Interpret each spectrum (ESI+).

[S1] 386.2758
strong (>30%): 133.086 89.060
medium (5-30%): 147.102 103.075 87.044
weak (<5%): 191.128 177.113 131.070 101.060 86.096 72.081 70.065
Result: C17H40NO8+; most likely C17H36O8 as [M+NH4]+. No structure assigned. Estimated probability 0.95. Retention time: 4.5 min.
Peaks: 177.113 C8H17O4+; 147.102 C7H15O3+; 103.075 C5H11O2+; 89.060 C4H9O2+; 87.044 C4H7O2+

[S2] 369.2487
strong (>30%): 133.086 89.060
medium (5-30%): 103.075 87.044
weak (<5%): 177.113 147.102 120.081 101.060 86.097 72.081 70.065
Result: C17H37O8+; most likely C17H36O8 as [M+H]+. No structure assigned. Likely class: Organooxygen compounds. Estimated probability 0.94. Retention time: 4.5 min.
Peaks: 103.075 C5H11O2+; 89.060 C4H9O2+; 87.044 C4H7O2+

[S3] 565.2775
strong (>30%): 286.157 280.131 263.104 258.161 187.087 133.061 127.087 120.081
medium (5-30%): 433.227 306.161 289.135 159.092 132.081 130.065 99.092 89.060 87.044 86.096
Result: C29H37N6O6+; most likely C29H36N6O6 as [M+H]+. No structure assigned. Estimated probability 0.99. Retention time: 4.5 min.
Structure candidates for C29H36N6O6 [M+H]+, most likely first: 24% CC(C)C(N)C(=O)NC(Cc1c[nH]c2ccccc12)C(=O)NC(Cc1ccccc1)C(=O)NC(CC(N)=O)C(=O)O (in silico); 76% other
Peaks: 286.157 C18H22O3+•; 280.131 C15H20O5+•; 258.161 C15H20N3O+; 187.087 C11H11N2O+; 159.092 C10H11N2+; 133.061 C4H9N2O3+; 132.081 C9H10N+; 130.065 C9H8N+; 127.087 C6H11N2O+; 120.081 C8H10N+; 99.092 C5H11N2+; 87.044 C4H7O2+; 86.096 C5H12N+

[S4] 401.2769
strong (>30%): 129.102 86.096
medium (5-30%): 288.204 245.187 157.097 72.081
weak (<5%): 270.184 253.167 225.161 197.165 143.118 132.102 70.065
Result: C19H37N4O5+; most likely C19H36N4O5 as [M+H]+. No structure assigned. Estimated probability 0.95. Retention time: 4.5 min.
Structure candidates for C19H36N4O5 [M+H]+, most likely first: 9% CC(C)CC(NC(=O)C(CC(C)C)NC(=O)C(NC(=O)CN)C(C)C)C(=O)O (in silico); 3% CCC(C)C(NC(=O)C(NC(=O)CN)C(C)C)C(=O)NC(CC(C)C)C(=O)O (in silico); 88% other
Peaks: 245.187 C12H25N2O3+ (C7H12N2O2 lost); 157.097 C7H13N2O2+; 129.102 C6H13N2O+; 86.096 C5H12N+; 72.081 C4H10N+

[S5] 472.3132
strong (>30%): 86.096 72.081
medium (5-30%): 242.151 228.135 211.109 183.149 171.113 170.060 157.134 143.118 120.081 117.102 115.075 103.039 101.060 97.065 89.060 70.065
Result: C22H42N5O6+; most likely C22H41N5O6 as [M+H]+. No structure assigned. Estimated probability 0.91. Retention time: 4.5 min.
Peaks: 242.151 C11H20N3O3+; 228.135 C10H18N3O3+; 211.109 C10H15N2O3+; 183.149 C10H19N2O+; 171.113 C8H15N2O2+; 170.060 C11H8NO+; 157.134 C8H17N2O+; 143.118 C7H15N2O+; 120.081 C8H10N+; 117.102 C5H13N2O+; 115.075 C6H11O2+; 103.039 C4H7O3+; 101.060 C5H9O2+; 97.065 C6H9O+; 86.096 C5H12N+; 72.081 C4H10N+; 70.065 C4H8N+

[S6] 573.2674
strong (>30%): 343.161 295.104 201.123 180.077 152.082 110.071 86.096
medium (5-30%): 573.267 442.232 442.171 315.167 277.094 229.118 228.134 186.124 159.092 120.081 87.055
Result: C27H37N6O8+; most likely C27H36N6O8 as [M+H]+. No structure assigned. Estimated probability 0.98. Retention time: 4.5 min.
Structure candidates for C27H36N6O8 [M+H]+, most likely first: 11% CCC(C)C(NC(=O)C(Cc1ccccc1)NC(=O)C(CC(=O)O)NC(=O)C(Cc1cnc[nH]1)NC(C)=O)C(=O)O (in silico); 5% CC(=O)NC(Cc1cnc[nH]1)C(=O)NC(CC(=O)O)C(=O)NC(Cc1ccccc1)C(=O)NC(CC(C)C)C(=O)O (in silico); 84% other
Peaks: 573.267 C27H37N6O8+ precursor; 442.171 C21H24N5O6+ (C6H13NO2 lost); 343.161 C14H23N4O6+; 315.167 C13H23N4O5+; 295.104 C12H15N4O5+; 277.094 C12H13N4O4+; 229.118 C10H17N2O4+; 228.134 C10H18N3O3+; 201.123 C9H17N2O3+; 186.124 C8H16N3O2+; 180.077 C8H10N3O2+; 159.092 C10H11N2+; 152.082 C7H10N3O+; 120.081 C8H10N+; 110.071 C5H8N3+; 87.055 C3H7N2O+; 86.096 C5H12N+

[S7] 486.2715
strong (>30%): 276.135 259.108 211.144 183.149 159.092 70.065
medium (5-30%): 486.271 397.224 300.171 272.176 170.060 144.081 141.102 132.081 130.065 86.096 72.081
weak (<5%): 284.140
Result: C25H36N5O5+; most likely C25H35N5O5 as [M+H]+. No structure assigned. Likely class: Polypeptides. Estimated probability 1.00. Retention time: 4.6 min.
Structure candidates for C25H35N5O5 [M+H]+, most likely first: 8% CCC(C)C(NC(=O)C1CCCN1)C(=O)NC(Cc1c[nH]c2ccccc12)C(=O)NC(C)C(=O)O (in silico); 4% CC(C)CC(NC(=O)C1CCCN1)C(=O)NC(Cc1c[nH]c2ccccc12)C(=O)NC(C)C(=O)O (in silico); 88% other
Peaks: 486.271 C25H36N5O5+ precursor; 397.224 C22H29N4O3+ (C3H7NO2 lost); 300.171 C17H22N3O2+ (C8H14N2O3 lost); 284.140 C16H18N3O2+; 276.135 C14H18N3O3+; 272.176 C16H22N3O+; 259.108 C14H15N2O3+; 211.144 C11H19N2O2+; 183.149 C10H19N2O+; 170.060 C11H8NO+; 159.092 C10H11N2+; 144.081 C10H10N+; 141.102 C7H13N2O+; 132.081 C9H10N+; 130.065 C9H8N+; 86.096 C5H12N+; 72.081 C4H10N+; 70.065 C4H8N+

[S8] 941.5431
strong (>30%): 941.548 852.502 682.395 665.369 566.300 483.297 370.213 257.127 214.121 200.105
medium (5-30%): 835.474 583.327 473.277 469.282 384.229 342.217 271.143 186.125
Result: Unassigned. Retention time: 4.6 min.

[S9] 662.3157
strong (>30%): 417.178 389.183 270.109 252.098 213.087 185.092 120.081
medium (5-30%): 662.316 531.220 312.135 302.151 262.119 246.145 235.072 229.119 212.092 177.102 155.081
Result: C30H44N7O10+; most likely C30H43N7O10 as [M+H]+. No structure assigned. Estimated probability 1.00. Retention time: 4.6 min.
Peaks: 662.316 C30H44N7O10+ precursor; 531.220 C24H31N6O8+ (C6H13NO2 lost); 417.178 C20H25N4O6+; 312.135 C17H18N3O3+; 262.119 C13H16N3O3+; 252.098 C11H14N3O4+; 246.145 C10H20N3O4+; 235.072 C11H11N2O4+; 213.087 C9H13N2O4+; 212.092 C10H14NO4+; 185.092 C8H13N2O3+; 177.102 C10H13N2O+; 155.081 C7H11N2O2+; 120.081 C8H10N+

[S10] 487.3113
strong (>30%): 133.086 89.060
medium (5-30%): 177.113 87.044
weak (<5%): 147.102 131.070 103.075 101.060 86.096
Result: Ion formula C22H47O11+; adduct and structure open. Estimated probability 0.96. Retention time: 4.6 min.
Peaks: 177.113 C8H17O4+; 89.060 C4H9O2+; 87.044 C4H7O2+

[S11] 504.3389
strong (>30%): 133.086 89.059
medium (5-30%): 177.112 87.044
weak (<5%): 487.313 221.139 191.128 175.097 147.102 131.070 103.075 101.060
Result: C22H50NO11+; most likely C22H46O11 as [M+NH4]+. No structure assigned. Estimated probability 0.92. Retention time: 4.6 min.
Structure candidates for C22H46O11 [M+NH4]+, most likely first: 61% CCOCCOCCOCCOCCOCCOCCOCCOCCOCCOCCO; 3% OCCOCCOCCOCCOCCCCOCCOCCOCCOCCOCCO; 36% other
Peaks: 177.112 C8H17O4+; 147.102 C7H15O3+; 131.070 C6H11O3+; 89.059 C4H9O2+; 87.044 C4H7O2+

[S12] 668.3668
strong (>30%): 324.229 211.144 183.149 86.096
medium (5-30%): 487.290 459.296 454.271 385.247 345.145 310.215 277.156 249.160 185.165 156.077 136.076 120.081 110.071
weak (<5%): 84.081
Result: C35H50N5O8+; most likely C35H49N5O8 as [M+H]+. No structure assigned. Estimated probability 0.98. Retention time: 4.6 min.
Structure candidates for C35H49N5O8 [M+H]+, most likely first: 5% CCC(C)C(NC(=O)C1CCCN1)C(=O)NC(CC(C)C)C(=O)NC(Cc1ccc(O)cc1)C(=O)NC(Cc1ccc(O)cc1)C(=O)O (in silico); 4% CCC(C)C(NC(=O)C(CC(C)C)NC(=O)C1CCCN1)C(=O)NC(Cc1ccc(O)cc1)C(=O)NC(Cc1ccc(O)cc1)C(=O)O (in silico); 3% CC(C)CC(NC(=O)C1CCCN1)C(=O)NC(CC(C)C)C(=O)NC(Cc1ccc(O)cc1)C(=O)NC(Cc1ccc(O)cc1)C(=O)O (in silico); 88% other
Peaks: 487.290 C26H39N4O5+ (C9H11NO3 lost); 454.271 C26H36N3O4+; 345.145 C18H21N2O5+; 324.229 C17H30N3O3+; 277.156 C15H21N2O3+; 249.160 C14H21N2O2+; 211.144 C11H19N2O2+; 185.165 C10H21N2O+; 183.149 C10H19N2O+; 156.077 C6H10N3O2+; 136.076 C8H10NO+; 120.081 C8H10N+; 110.071 C5H8N3+; 86.096 C5H12N+; 84.081 C5H10N+

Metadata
Species: Burkholderia
Mass spectrometer: Orbitrap ID-X
Sample: method: Orbitrap ID-X LC-MS/MS; extract: XAD resin; genotype: empty vector control
Study: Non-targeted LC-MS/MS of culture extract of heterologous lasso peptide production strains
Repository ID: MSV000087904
